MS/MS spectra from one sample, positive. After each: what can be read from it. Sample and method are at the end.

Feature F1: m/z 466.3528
413.305 (100) "C27H41O3+ (loss of 2 H2O + NH3)"
395.295 (61) "C27H39O2+ (loss of H9NO3)"
95.085 (36) "C7H11+"
85.028 (31)
107.085 (27) "C8H11+"
81.070 (25) "C6H9+"
159.117 (25) "C12H15+"
466.351 (25) "C27H48NO5+ (precursor)"
93.070 (25) "C7H9+"
119.086 (24) "C9H11+"
Interpretation: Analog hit: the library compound | CCC1C(O)C2C(CC(O)C3(C)C(C(C)CC(C)C(=O)O)CCC23)C2(C)CCC(O)CC12 | [M+NH4]+ | delta -2.0157 | -H2. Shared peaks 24, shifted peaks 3. Likely C27H44O5, observed as [M+NH4]+. The link is tentative. Retention 5.7 min.

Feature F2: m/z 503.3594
503.360 (100) "C28H47N4O4+ (precursor)"
170.092 (59) "C7H12N3O2+"
241.130 (57) "C10H17N4O3+"
109.076 (25) "C6H9N2+"
197.140 (21) "C9H17N4O+"
126.103 (15) "C6H12N3+"
224.103 (12) "C10H14N3O3+"
153.066 (9) "C7H9N2O2+"
180.113 (7) "C9H14N3O+"
124.087 (7) "C6H10N3+"
Interpretation: Ion C28H47N4O4+, likely [M+H]+ of C28H46N4O4; structure open. (p = 0.93). Retention 5.7 min.
Ranked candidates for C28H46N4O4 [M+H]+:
CCCCCC=CCC=CCCCCCCCC(=O)NCCC(=O)NC(Cc1cncn1C)C(=O)O (in silico): 0.22
something else: 0.78

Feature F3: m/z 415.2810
415.282 (100) "C24H40NaO4+ (precursor)"
119.086 (61) "C9H11+"
397.310 (26)
81.070 (17) "C6H9+"
95.086 (15) "C7H11+"
109.101 (11) "C8H13+"
107.086 (11) "C8H11+"
357.280 (11) "C24H37O2+ (loss of H3NaO2)"
161.133 (10) "C12H17+"
147.117 (10) "C11H15+"
Interpretation: Ion C24H40NaO4+, likely [M+Na]+ of C24H40O4; structure open. Class: Steroids and steroid derivatives. (p = 0.96). Retention 5.7 min.

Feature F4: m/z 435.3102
91.054 (100) "C7H7+"
93.070 (80) "C7H9+"
81.070 (76) "C6H9+"
131.086 (76) "C10H11+"
79.054 (70) "C6H7+"
145.101 (66) "C11H13+"
105.070 (62) "C8H9+"
119.085 (60) "C9H11+"
67.055 (57) "C5H7+"
133.101 (56) "C10H13+"
Interpretation: Tentative composition C26H43O5+. (p = 0.79). Retention 5.8 min.

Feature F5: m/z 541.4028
162.113 (100) "C7H16NO3+"
470.345 (93) "C30H48NOS+ (loss of H9NO3)"
75.027 (74) "C3H7S+"
488.357 (33) "C30H50NO2S+ (loss of 2 H2O + NH3)"
163.116 (33)
92.053 (25) "C3H10NS+"
253.194 (19) "C19H25+"
379.301 (19)
471.348 (13)
109.101 (13) "C8H13+"
Interpretation: Ion C30H57N2O4S+, likely [M+NH4]+ of C30H53NO4S; structure open. Class: Steroids and steroid derivatives. (p = 0.97). Retention 5.9 min.
Ranked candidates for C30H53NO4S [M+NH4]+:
CSCCNC(=O)C(C)CCCC(C)C1CCC2C3C(O)CC4CC(O)CCC4(C)C3CC(O)C12C (in silico): 0.20
something else: 0.80

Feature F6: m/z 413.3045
121.101 (100) "C9H13+"
95.086 (93) "C7H11+"
81.070 (92)
109.101 (89) "C8H13+"
255.211 (79) "C19H27+"
113.096 (74)
107.086 (71) "C8H11+"
147.117 (71) "C11H15+"
159.117 (70) "C12H15+"
161.133 (70) "C12H17+"
Interpretation: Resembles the [M+H-2H2O]+ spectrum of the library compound (CC(CCC(O)C(C)C(=O)O)C1CCC2C3C(O)CC4CC(O)CCC4(C)C3CCC12C, m/z 415.3207); the precursor differs by -H2. (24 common, 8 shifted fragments) Ion formula C27H41O3+. The link is tentative. Retention 5.9 min.

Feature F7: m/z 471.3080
471.309 (100) "C27H44NaO5+ (precursor)"
299.258 (34) "C18H35O3+"
95.085 (15) "C7H11+"
81.070 (8) "C6H9+"
121.101 (5) "C9H13+"
109.101 (5) "C8H13+"
155.010 (5)
204.934 (5)
396.947 (5)
55.055 (4) "C4H7+"
Interpretation: The ion is C27H44NaO5+. Another ion of the same compound would help confirm this. (p = 0.91). Retention 6.2 min.

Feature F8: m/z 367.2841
349.274 (100) "C22H37O3+ (loss of H2O)"
331.263 (43) "C22H35O2+ (loss of 2 H2O)"
179.143 (38) "C12H19O+"
350.277 (15)
81.070 (15) "C6H9+"
293.212 (14) "C18H29O3+ (loss of C4H10O)"
303.269 (14) "C21H35O+ (loss of CH2O2 + H2O)"
71.086 (13)
123.080 (11)
95.085 (11) "C7H11+"
Interpretation: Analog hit: FA 18:2;O | [M+H]+ | delta +70.0419 | +C4H6O. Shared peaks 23, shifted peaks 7. That gives C22H38O4 ([M+H]+). The scaffold is a hypothesis. Retention 6.3 min.

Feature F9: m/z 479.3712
165.091 (100) "C10H13O2+"
81.070 (21) "C6H9+"
95.086 (19) "C7H11+"
205.123 (18) "C13H17O2+"
109.101 (17) "C8H13+"
425.345 (16)
126.022 (15)
69.070 (14) "C5H9+"
337.252 (11)
123.117 (11) "C9H15+"
Interpretation: Ion C29H51O5+, likely [M+H]+ of C29H50O5; structure open. Class: Prenol lipids. (p = 0.95). Retention 6.4 min.
Ranked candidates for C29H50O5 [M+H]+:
Cc1c(C)c2c(c(C)c1O)CCC(C)(CCCC(C)CCCC(C)(O)CCC(O)C(C)(C)O)O2: 0.30
Cc1c(C)c2c(c(C)c1O)CCC(C)(CCCC(CO)CCCC(CO)CCCC(C)CO)O2: 0.12
CCC(O)C(O)CCC(C)(O)CCCC(C)CCCC1(C)CCc2c(C)c(O)c(C)c(C)c2O1: 0.06
something else: 0.52

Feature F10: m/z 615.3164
202.084 (100) "C10H13NNaO2+"
315.167 (94)
327.168 (41)
148.073 (26) "C7H11NNaO+"
311.136 (9)
316.171 (7)
615.315 (5) "C33H44N4NaO6+ (precursor)"
203.088 (5)
463.270 (5)
464.268 (3)
Interpretation: Ion C33H44N4NaO6+, likely [M+Na]+ of C33H44N4O6; structure open. Class: Tetrapyrroles and derivatives. (p = 0.97). Retention 6.6 min.
Ranked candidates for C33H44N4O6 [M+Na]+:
C=CC1=C(C)C(Cc2[nH]c(CC3=C(CCC(=O)O)C(C)C(=CC4NC(=O)C(C)C4CC)N3)c(CCC(=O)O)c2C)NC1=O: 0.14
something else: 0.86

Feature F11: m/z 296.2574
278.248 (100) "C18H32NO+ (loss of H2O)"
232.929 (15)
110.060 (15) "C6H8NO+"
250.253 (11) "C17H32N+ (loss of CH2O2)"
250.938 (10)
296.257 (6) "C18H34NO2+ (precursor)"
279.251 (5)
95.086 (4) "C7H11+"
81.070 (4) "C6H9+"
84.960 (3)
Interpretation: The ion is C18H34NO2+. (p = 0.99). Retention 6.7 min.

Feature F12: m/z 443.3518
97.065 (100)
165.091 (73)
425.342 (71) "C29H45O2+ (loss of H2O)"
159.117 (70) "C12H15+"
95.086 (67) "C7H11+"
173.133 (64) "C13H17+"
177.163 (61) "C13H21+"
175.148 (52) "C13H19+"
189.164 (49) "C14H21+"
443.356 (47) "C29H47O3+ (precursor)"
Interpretation: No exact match. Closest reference: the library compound, C=C(C)C1CCC2(C(=O)O)CCC3(C)C(CCC4C5(C)CCC(=O)C(C)(C)C5C(O)CC43C)C12 ([M+H]+ 471.3469), shifted by -27.9949 (-CO). 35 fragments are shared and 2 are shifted. Formula C29H46O3, [M+H]+. The scaffold is a hypothesis. Retention 6.7 min.

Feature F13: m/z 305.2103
149.096 (100) "C10H13O+"
180.102 (27)
90.977 (9)
80.050 (9)
95.086 (5) "C7H11+"
57.070 (2)
81.070 (2)
123.117 (2)
121.101 (2)
150.101 (2)
Interpretation: Ion C19H29O3+, likely [M+H]+ of C19H28O3; structure open. (p = 0.95). Retention 6.7 min.
Ranked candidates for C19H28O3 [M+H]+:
Cc1cc(C)c2c(c1C)OC(C)(CCCC(C)C(=O)O)CC2 (in silico): 0.15
something else: 0.85

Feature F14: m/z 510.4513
149.096 (100) "C10H13O+"
411.362 (13) "C29H47O+ (loss of C2H13NO3)"
339.290 (12) "C21H39O3+"
165.091 (4) "C10H13O2+"
95.085 (4)
83.086 (4)
81.070 (4)
75.026 (3)
123.117 (3)
458.401 (3)
Interpretation: The ion is best explained as C31H60NO4+. Retention 6.7 min.

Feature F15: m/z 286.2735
62.060 (100) "C2H8NO+"
95.086 (17) "C7H11+"
269.248 (17) "C17H33O2+ (loss of NH3)"
286.273 (15) "C17H36NO2+ (precursor)"
71.086 (8) "C5H11+"
57.070 (5) "C4H9+"
187.961 (4)
69.070 (4) "C5H9+"
109.102 (3) "C8H13+"
108.130 (3)
Interpretation: [M+H]+, C17H35NO2, C(CCCCCCCC)CCCCCC(=O)NCCO, Pentadecanoyl Ethanolamide [level 2] Branching and double-bond position are not determined by this spectrum. Belongs to Organic nitrogen compounds / Organonitrogen compounds. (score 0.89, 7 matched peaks). Retention 6.8 min.

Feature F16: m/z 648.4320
103.039 (100) "C4H7O3+"
87.044 (46) "C4H7O2+"
71.086 (27) "C5H11+"
89.060 (20) "C4H9O2+"
131.070 (17) "C6H11O3+"
247.206 (16) "C17H27O+"
85.101 (16) "C6H13+"
133.086 (15) "C6H13O3+"
291.231 (14) "C19H31O2+"
57.070 (7) "C4H9+"
Interpretation: Level 3: related to the [M+NH4]+ ion of Nonoxynol-9, CCCCCCCCCc1ccc(OCCOCCOCCOCCOCCOCCOCCOCCOCCO)cc1, with +O -H2 (+13.9793 Da). (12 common, 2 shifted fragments) So [M+NH4]+ of C33H58O11. The formula is firmer than the structure. Retention 6.8 min.

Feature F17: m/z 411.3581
70.065 (100) "C4H8N+"
393.348 (37) "C24H45N2O2+ (loss of H2O)"
148.060 (26)
130.050 (25) "C5H8NO3+"
84.045 (10) "C4H6NO+"
102.055 (8) "C4H8NO2+"
394.352 (5)
114.091 (5) "C6H12NO+"
280.263 (5) "C18H34NO+"
343.223 (4)
Interpretation: Level 4: C24H46N2O3 | [M+H]+. Retention 7.2 min.

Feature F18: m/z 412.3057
70.065 (100) "C4H8N+"
148.060 (76) "C5H10NO4+"
130.050 (72) "C5H8NO3+"
84.044 (31) "C4H6NO+"
393.347 (30)
102.055 (27) "C4H8NO2+"
394.351 (16)
95.085 (7) "C7H11+"
345.238 (6)
71.069 (6)
Interpretation: Ion C23H42NO5+, likely [M+H]+ of C23H41NO5; structure open. Class: Carboxylic acids and derivatives. (p = 0.95). Retention 7.2 min.

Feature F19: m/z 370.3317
264.268 (100) "C18H34N+"
265.272 (11)
252.268 (10) "C17H34N+"
282.279 (6) "C18H36NO+ (loss of C4H8O2)"
82.065 (5) "C5H8N+"
352.322 (5) "C22H42NO2+ (loss of H2O)"
75.027 (3)
88.076 (3)
95.086 (2)
81.070 (2)
Interpretation: Ion C22H44NO3+, likely [M+H]+ of C22H43NO3; structure open. Class: Sphingolipids. (p = 1.00). Retention 7.3 min.

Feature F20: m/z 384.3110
120.066 (100) "C4H10NO3+"
317.206 (65)
102.055 (33) "C4H8NO2+"
74.060 (24) "C3H8NO+"
56.050 (9) "C3H6N+"
95.086 (4)
343.224 (4)
264.269 (3)
145.134 (3)
128.108 (3)
Interpretation: The ion is C22H42NO4+. Class: Carboxylic acids and derivatives. (p = 1.00). Retention 7.4 min.
